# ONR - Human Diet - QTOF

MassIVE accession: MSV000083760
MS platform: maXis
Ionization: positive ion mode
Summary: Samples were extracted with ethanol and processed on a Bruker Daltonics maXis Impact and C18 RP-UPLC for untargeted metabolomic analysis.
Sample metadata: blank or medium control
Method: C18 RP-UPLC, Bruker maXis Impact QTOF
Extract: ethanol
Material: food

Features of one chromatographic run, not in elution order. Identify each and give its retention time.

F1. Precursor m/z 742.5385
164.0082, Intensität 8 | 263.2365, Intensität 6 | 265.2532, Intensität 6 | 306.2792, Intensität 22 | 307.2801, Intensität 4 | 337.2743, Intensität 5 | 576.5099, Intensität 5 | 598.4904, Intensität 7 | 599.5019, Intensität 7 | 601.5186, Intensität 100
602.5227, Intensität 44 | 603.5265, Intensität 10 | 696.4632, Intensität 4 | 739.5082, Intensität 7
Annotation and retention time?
Lipid: PE 36:3 (C41H76NO8P, [M+H]+). It comes off at 9.23 min.
Assigned peaks: 601.5186 C39H69O4+; 599.5019 C39H67O4+; 576.5099 C33H71NO4P+; 337.2743 C21H37O3+; 306.2792 C20H36NO+; 265.2532 C18H33O+; 263.2365 C18H31O+

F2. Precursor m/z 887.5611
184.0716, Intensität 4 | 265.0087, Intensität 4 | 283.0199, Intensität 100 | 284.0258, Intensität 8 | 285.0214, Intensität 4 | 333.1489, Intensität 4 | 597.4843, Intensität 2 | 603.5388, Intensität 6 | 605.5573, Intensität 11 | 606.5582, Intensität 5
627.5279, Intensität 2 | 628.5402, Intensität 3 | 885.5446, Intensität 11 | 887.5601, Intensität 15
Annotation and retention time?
Likely formula C45H85O13P ([M+Na]+, ion C45H85NaO13P+). Likely class: Glycerophospholipids. It comes off at 8.72 min.
Assigned peaks: 887.5601 C45H85NaO13P+ precursor; 333.1489 C22H21O3+; 283.0199 C6H13NaO9P+

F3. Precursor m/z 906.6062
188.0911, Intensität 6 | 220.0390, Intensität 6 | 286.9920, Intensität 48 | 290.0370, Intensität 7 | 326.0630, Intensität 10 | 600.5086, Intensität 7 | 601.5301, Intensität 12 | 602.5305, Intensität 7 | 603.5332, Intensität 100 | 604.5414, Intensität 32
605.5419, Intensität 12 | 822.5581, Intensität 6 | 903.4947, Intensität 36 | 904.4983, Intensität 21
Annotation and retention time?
Likely formula C47H88NO13P ([M+H]+, ion C47H89NO13P+). Likely class: Glycerophospholipids. It comes off at 8.68 min.
Possible structures for C47H88NO13P [M+H]+ (probability): 0.30 CCCCCC=CCC=CCCCCCCCC(=O)OC(COC(=O)CCCCCCCCCCCCCCCCC)COP(=O)(O)OCCNCC1(O)OCC(O)C(O)C1O; 0.70 not listed
Assigned peaks: 604.5414 C35H75NO4P+; 603.5332 C39H71O4+; 601.5301 C36H74O4P+; 326.0630 C10H17NO9P+; 286.9920 C9H5NO10+•; 188.0911 C8H14NO4+

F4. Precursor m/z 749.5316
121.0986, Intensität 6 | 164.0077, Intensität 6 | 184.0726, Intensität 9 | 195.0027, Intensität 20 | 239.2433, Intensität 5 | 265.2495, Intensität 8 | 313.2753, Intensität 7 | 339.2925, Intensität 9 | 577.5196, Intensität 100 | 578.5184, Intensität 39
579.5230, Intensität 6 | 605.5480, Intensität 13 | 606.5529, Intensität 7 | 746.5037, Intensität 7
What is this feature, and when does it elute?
Likely formula C40H77O10P ([M+H]+, ion C40H78O10P+). Likely class: Glycerophospholipids. It comes off at 8.77 min.
Assigned peaks: 577.5196 C37H69O4+

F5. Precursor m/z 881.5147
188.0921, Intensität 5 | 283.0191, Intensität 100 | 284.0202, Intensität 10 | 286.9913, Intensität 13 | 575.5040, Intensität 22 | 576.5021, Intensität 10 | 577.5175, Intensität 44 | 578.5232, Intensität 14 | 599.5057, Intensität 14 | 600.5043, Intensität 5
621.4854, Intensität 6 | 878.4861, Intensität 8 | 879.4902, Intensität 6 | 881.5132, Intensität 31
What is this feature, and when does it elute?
[M+Na]+ of PI 36:4, C45H79O13P. It comes off at 8.84 min.
Assigned peaks: 881.5132 C45H79NaO13P+ precursor; 599.5057 C39H67O4+; 575.5040 C37H67O4+; 283.0191 C6H13NaO9P+

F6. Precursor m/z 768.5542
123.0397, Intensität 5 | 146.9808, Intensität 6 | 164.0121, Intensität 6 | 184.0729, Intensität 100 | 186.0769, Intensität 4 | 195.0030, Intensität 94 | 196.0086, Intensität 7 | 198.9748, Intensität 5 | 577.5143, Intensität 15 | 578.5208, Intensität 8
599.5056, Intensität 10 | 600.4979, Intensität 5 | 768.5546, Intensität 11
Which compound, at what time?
Ion formula probably C43H79NO8P+. It comes off at 8.74 min.
Assigned peaks: 768.5546 C43H79NO8P+ precursor; 600.4979 C38H66NO4+; 599.5056 C39H67O4+; 184.0729 C5H15NO4P+

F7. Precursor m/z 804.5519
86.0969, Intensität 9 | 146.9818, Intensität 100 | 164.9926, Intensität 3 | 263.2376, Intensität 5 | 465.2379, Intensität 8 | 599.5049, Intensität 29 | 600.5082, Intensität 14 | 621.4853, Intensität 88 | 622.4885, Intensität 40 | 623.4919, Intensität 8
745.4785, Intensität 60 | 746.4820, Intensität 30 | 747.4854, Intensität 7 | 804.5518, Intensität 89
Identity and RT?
Ion formula C44H80NNaO8P+; adduct and structure open. Likely class: Glycerophospholipids. It comes off at 9.30 min.
Assigned peaks: 745.4785 C41H71NaO8P+ loss of C3H9N; 599.5049 C39H67O4+; 465.2379 C23H39NaO6P+; 263.2376 C18H31O+; 146.9818 C2H5NaO4P+; 86.0969 C5H12N+

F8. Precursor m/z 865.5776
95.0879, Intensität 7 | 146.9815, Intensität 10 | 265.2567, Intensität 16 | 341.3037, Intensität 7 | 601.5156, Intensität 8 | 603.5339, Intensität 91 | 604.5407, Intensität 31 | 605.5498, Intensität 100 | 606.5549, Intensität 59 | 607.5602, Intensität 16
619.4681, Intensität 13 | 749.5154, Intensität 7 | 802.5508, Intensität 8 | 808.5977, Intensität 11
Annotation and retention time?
Likely formula C45H85O13P ([M+H]+, ion C45H86O13P+). Likely class: Glycerophospholipids. It comes off at 8.52 min.
Assigned peaks: 749.5154 C36H78O13P+; 619.4681 C34H68O7P+; 605.5498 C39H73O4+; 604.5407 C39H72O4+•; 603.5339 C39H71O4+
